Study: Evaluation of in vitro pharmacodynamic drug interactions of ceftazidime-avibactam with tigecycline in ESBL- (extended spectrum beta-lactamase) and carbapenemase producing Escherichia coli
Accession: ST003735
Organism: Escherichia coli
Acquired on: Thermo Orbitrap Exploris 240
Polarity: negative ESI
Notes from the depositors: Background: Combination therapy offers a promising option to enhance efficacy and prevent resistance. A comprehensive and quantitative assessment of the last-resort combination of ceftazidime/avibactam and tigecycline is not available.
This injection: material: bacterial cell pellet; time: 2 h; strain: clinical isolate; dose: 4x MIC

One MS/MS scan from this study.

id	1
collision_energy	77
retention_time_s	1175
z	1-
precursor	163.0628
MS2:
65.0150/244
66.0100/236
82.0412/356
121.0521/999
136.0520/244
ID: Ion C7H7N4O-, likely [M-H]- of C7H8N4O; structure open.
Ranked candidates for C7H8N4O [M-H]-: CC(=O)Nc1ccnn1CC#N (in silico), p=0.15; N-[1-(cyanomethyl)pyrazol-3-yl]acetamide, CC(=O)Nc1ccn(CC#N)n1, p=0.10; not listed, p=0.75
Annotated peaks: 65.0150 C3HN2- loss of C4H6N2O; 82.0412 C3H4N3- loss of C4H3NO; 121.0521 C5H5N4- loss of C2H2O; 136.0520 C6H6N3O- loss of HCN
